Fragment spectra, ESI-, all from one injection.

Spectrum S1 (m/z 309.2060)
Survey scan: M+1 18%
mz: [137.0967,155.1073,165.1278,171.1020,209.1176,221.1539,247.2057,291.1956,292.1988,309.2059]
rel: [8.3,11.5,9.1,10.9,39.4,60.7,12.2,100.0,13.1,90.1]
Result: Composition C18H29O4-; not identified further. Confidence 1.00. Retention 4.4 min. CE 30.

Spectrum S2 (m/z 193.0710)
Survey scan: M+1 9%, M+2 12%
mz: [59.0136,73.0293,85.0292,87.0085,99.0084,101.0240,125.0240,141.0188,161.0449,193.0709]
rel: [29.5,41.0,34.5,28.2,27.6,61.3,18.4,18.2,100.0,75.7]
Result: [M-H]- of C7H14O6. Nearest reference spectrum Quebrachitol, COC1C(O)C(O)C(O)C(O)C1O; the fit is partial, so an isomer is as likely. Retention 4.4 min. CE 30.

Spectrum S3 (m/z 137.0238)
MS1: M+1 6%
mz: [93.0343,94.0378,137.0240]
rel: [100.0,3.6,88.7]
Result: Composition C7H5O3-; not identified further. Possibly formed in the source. Confidence 1.00. Retention 4.4 min. CE 30.

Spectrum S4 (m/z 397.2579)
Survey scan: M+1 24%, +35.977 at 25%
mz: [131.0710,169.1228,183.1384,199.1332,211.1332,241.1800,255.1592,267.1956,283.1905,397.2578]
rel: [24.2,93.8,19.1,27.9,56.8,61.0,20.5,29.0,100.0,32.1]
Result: Ion C22H37O6-, likely [M-H]- of C22H38O6; structure open. Confidence 0.99. Retention 4.4 min. CE 30.

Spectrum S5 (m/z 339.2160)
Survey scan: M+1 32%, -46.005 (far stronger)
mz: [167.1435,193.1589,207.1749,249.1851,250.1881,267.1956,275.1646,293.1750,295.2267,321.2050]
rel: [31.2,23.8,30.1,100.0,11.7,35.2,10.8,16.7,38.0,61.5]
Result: Composition C19H31O5-; not identified further. Confidence 1.00. Retention 4.4 min. CE 30.

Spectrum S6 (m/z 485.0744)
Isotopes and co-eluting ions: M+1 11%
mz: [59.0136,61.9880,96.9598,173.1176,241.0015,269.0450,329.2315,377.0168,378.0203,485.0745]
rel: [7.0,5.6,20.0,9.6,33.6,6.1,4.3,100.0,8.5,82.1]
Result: Ion C20H21O12S-, likely [M-H]- of C20H22O12S; structure open. Confidence 0.91. Retention 4.4 min. CE 30.

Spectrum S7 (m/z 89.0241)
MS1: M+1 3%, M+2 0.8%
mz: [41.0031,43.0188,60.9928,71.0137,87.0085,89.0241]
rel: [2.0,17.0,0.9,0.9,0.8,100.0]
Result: Composition C3H5O3-; not identified further. Possibly formed in the source. Confidence 1.00. Retention 4.4 min. CE 30.

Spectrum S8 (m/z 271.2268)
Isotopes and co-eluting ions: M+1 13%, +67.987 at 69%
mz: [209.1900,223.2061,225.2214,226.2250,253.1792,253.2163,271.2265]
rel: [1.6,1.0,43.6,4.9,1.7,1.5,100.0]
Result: Composition C16H31O3-; not identified further. Class: Fatty Acyls. Confidence 1.00. Retention 4.4 min. CE 30.

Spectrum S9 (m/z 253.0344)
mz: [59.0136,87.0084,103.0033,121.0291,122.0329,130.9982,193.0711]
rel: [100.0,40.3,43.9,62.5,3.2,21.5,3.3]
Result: Composition C11H9O7-; not identified further. Confidence 1.00. Retention 4.4 min. CE 30.

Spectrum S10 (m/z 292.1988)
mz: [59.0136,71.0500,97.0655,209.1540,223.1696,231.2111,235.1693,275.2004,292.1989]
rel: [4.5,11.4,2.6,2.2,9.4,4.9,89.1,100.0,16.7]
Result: No annotation. Retention 4.4 min. CE 30.

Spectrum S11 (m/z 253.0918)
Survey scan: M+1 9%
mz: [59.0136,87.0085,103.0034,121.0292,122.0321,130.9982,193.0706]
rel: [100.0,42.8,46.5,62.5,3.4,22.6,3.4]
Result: Composition C9H17O8-; not identified further. Confidence 0.99. Retention 4.4 min. CE 30.
Possible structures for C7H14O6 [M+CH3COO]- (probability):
  Quebrachitol, COC1C(O)C(O)C(O)C(O)C1O, p=10%
  Methyl beta-galactoside, COC1OC(CO)C(O)C(O)C1O, p=4%
  other, p=86%

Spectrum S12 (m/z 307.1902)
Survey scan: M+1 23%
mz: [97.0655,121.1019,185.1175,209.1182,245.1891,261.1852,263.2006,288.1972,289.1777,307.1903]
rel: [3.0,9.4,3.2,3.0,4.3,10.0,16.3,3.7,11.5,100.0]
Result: Composition C18H27O4-; not identified further. Confidence 1.00. Retention 4.5 min. CE 30.

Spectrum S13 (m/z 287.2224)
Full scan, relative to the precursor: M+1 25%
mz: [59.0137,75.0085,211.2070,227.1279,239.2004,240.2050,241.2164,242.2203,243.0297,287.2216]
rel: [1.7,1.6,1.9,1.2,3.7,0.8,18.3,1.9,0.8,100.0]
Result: Composition C16H31O4-; not identified further. Class: Fatty Acyls. Confidence 1.00. Retention 4.5 min. CE 30.

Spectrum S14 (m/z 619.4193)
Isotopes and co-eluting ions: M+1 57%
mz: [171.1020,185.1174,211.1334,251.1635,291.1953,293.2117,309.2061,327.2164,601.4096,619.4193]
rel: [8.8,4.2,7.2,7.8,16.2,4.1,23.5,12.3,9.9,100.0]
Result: Composition C36H59O8-; not identified further. Confidence 0.93. Retention 4.5 min. CE 30.

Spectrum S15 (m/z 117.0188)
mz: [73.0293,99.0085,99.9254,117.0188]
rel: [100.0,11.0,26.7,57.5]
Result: Ion C4H5O4-, likely [M-H]- of C4H6O4; structure open. Confidence 0.99. Retention 4.5 min. CE 30.
Possible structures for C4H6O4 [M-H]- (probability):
  Succinic acid, O=C(O)CCC(=O)O, p=38%
  other, p=62%

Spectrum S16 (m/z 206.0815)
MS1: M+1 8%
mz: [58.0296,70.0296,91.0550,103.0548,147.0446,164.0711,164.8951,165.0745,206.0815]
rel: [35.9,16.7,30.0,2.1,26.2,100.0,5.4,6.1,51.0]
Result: Neutral formula C11H13NO3 ([M-H]-); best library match N-acetylphenylalanine, SMILES CC(=O)NC(Cc1ccccc1)C(=O)O. Retention 4.5 min. CE 30.

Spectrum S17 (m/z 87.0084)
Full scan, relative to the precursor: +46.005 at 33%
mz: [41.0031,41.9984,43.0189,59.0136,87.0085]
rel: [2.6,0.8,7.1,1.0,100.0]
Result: Composition C3H3O3-; not identified further. Confidence 1.00. Retention 4.5 min. CE 30.

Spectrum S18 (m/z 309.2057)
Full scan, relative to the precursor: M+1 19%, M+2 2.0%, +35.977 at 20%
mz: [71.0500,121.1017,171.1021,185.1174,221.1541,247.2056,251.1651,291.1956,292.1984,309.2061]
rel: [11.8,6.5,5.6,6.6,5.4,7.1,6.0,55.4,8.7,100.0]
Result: Composition C18H29O4-; not identified further. Confidence 1.00. Retention 4.5 min. CE 30.

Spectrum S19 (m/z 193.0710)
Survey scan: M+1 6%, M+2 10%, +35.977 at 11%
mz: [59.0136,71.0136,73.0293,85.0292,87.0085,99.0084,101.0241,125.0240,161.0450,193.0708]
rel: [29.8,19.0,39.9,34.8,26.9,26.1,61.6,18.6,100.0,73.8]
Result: Level 3: C7H14O6 | [M-H]- | Quebrachitol or isomer | COC1C(O)C(O)C(O)C(O)C1O. Retention 4.5 min. CE 30.

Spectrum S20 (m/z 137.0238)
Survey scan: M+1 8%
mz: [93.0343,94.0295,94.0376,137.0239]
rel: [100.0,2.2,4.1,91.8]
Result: Ion C7H5O3-, likely [M-H]- of C7H6O3; structure open. Confidence 0.99. Retention 4.5 min. CE 30.
Possible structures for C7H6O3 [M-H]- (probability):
  4-Hydroxybenzoic acid, O=C(O)c1ccc(O)cc1, p=24%
  Salicylic acid, O=C(O)c1ccccc1O, p=15%
  3-oxocyclohexa-1,4-diene-1-carboxylic acid, O=C1C=CCC(C(=O)O)=C1, p=3%
  other, p=58%

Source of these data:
Sample origin: Medicago sativa (alfalfa silage)
Acquired on: Thermo Orbitrap Exploris 120
Preparation in this study: Freeze-dried silage extracted with methanol:acetonitrile:water (2:2:1) with internal standards, sonicated. Kinetex C18 UPLC, Orbitrap Exploris 120, positive and negative ESI, data-dependent MS/MS.
Run details: material: alfalfa silage; method: negative mode; treatment: no inoculation (water spray control); factor: No inoculation; chromatography: Reversed phase; Phenomenex Kinetex HILIC (50 x 2.1 mm, 2.6 μm)
Data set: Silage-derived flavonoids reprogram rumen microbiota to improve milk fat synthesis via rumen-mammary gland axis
